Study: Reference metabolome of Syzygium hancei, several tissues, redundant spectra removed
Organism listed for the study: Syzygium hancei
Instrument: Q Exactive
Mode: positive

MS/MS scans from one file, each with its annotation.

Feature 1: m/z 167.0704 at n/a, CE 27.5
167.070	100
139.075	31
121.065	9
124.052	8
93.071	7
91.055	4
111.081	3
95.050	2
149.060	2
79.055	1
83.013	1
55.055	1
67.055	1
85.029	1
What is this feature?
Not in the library, but it fragments like Atranol (Cc1cc(O)c(C=O)c(O)c1) offset by +14.0157 = +CH2. (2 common, 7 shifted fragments) That gives C9H10O3 ([M+H]+). The formula is firmer than the structure.
Fragment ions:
79.055 C6H7+ (loss of C3H4O3)
91.055 C7H7+ (loss of C2H4O3)
93.071 C7H9+ (loss of C2H2O3)
95.050 C6H7O+ (loss of C3H4O2)
121.065 C8H9O+ (loss of CH2O2)
124.052 C7H8O2+•
139.075 C8H11O2+ (loss of CO)
149.060 C9H9O2+ (loss of H2O)
167.070 precursor

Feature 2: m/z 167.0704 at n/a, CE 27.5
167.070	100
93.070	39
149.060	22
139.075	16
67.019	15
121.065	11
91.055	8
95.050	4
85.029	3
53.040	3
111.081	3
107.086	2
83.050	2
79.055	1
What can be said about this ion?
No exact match. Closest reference: Terrein, CCCC1CC(=O)C(=O)C1=O ([M+H]+ 155.0703), shifted by +12.0000 (+C). 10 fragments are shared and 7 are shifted. Ion C9H11O3+, neutral C9H10O3. The scaffold is a hypothesis.
Fragment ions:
53.040 C4H5+ (loss of C5H6O3)
67.019 C4H3O+ (loss of C5H8O2)
79.055 C6H7+ (loss of C3H4O3)
83.050 C5H7O+ (loss of C4H4O2)
85.029 C4H5O2+ (loss of C5H6O)
91.055 C7H7+ (loss of C2H4O3)
93.070 C7H9+ (loss of C2H2O3)
95.050 C6H7O+ (loss of C3H4O2)
121.065 C8H9O+ (loss of CH2O2)
139.075 C8H11O2+ (loss of CO)
149.060 C9H9O2+ (loss of H2O)
167.070 precursor

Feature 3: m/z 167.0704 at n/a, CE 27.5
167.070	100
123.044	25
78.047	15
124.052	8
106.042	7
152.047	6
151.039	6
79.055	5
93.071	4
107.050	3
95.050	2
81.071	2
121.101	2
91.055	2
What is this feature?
Composition C9H11O3+; not identified further. Estimated probability 1.00.
Fragment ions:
78.047 C6H6+•
79.055 C6H7+ (loss of C3H4O3)
81.071 C6H9+ (loss of C3H2O3)
91.055 C7H7+ (loss of C2H4O3)
93.071 C7H9+ (loss of C2H2O3)
95.050 C6H7O+ (loss of C3H4O2)
106.042 C7H6O+•
107.050 C7H7O+ (loss of C2H4O2)
123.044 C7H7O2+ (loss of C2H4O)
124.052 C7H8O2+•
151.039 C8H7O3+ (loss of CH4)
152.047 C8H8O3+•
167.070 precursor
Ranked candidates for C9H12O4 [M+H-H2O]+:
COc1cc(CO)cc(OC)c1O: 0.29
not listed: 0.71

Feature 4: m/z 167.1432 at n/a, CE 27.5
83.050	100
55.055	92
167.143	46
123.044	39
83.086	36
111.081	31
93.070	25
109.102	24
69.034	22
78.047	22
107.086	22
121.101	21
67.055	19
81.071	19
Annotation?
Ion C11H19O+, likely [M+H]+ of C11H18O; structure open. Estimated probability 0.98.
Fragment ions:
55.055 C4H7+ (loss of C7H12O)
67.055 C5H7+ (loss of C6H12O)
69.034 C4H5O+ (loss of C7H14)
78.047 C6H6+•
81.071 C6H9+ (loss of C5H10O)
83.050 C5H7O+ (loss of C6H12)
83.086 C6H11+ (loss of C5H8O)
93.070 C7H9+ (loss of C4H10O)
107.086 C8H11+ (loss of C3H8O)
109.102 C8H13+ (loss of C3H6O)
111.081 C7H11O+ (loss of C4H8)
121.101 C9H13+ (loss of C2H6O)
167.143 precursor

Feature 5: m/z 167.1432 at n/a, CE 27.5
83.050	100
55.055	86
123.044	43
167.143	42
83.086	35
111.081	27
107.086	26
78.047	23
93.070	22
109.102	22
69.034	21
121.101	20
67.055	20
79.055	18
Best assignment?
Ion C11H19O+, likely [M+H]+ of C11H18O; structure open. Estimated probability 0.98.
Fragment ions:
55.055 C4H7+ (loss of C7H12O)
67.055 C5H7+ (loss of C6H12O)
69.034 C4H5O+ (loss of C7H14)
78.047 C6H6+•
79.055 C6H7+ (loss of C5H12O)
83.050 C5H7O+ (loss of C6H12)
83.086 C6H11+ (loss of C5H8O)
93.070 C7H9+ (loss of C4H10O)
107.086 C8H11+ (loss of C3H8O)
109.102 C8H13+ (loss of C3H6O)
111.081 C7H11O+ (loss of C4H8)
121.101 C9H13+ (loss of C2H6O)
167.143 precursor

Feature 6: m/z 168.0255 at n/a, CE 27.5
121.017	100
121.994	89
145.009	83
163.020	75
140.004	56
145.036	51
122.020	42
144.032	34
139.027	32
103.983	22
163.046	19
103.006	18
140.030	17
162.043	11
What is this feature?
No confident match or formula.

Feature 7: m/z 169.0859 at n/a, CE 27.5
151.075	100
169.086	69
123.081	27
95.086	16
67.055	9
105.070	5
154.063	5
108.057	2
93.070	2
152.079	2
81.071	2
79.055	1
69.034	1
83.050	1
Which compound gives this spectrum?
Ion C9H13O3+, likely [M+H]+ of C9H12O3; structure open. Estimated probability 0.72.
Fragment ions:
67.055 C5H7+ (loss of C4H6O3)
95.086 C7H11+ (loss of C2H2O3)
105.070 C8H9+ (loss of CH2O2 + H2O)
123.081 C8H11O+ (loss of CH2O2)
151.075 C9H11O2+ (loss of H2O)
169.086 precursor
Ranked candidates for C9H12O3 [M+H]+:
Epoxyoxophorone, CC1(C)CC(=O)C2OC2(C)C1=O: 0.17
not listed: 0.83

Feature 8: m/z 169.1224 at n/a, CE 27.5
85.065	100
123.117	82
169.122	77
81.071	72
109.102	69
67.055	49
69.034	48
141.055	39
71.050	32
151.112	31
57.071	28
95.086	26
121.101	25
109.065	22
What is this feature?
Composition C10H17O2+; not identified further. Estimated probability 1.00.
Fragment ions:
57.071 C4H9+ (loss of C6H8O2)
67.055 C5H7+ (loss of C5H10O2)
69.034 C4H5O+ (loss of C6H12O)
71.050 C4H7O+ (loss of C6H10O)
81.071 C6H9+ (loss of C4H8O2)
85.065 C5H9O+ (loss of C5H8O)
95.086 C7H11+ (loss of C3H6O2)
109.065 C7H9O+ (loss of C3H8O)
109.102 C8H13+ (loss of C2H4O2)
121.101 C9H13+ (loss of CH4O2)
123.117 C9H15+ (loss of CH2O2)
151.112 C10H15O+ (loss of H2O)
169.122 precursor
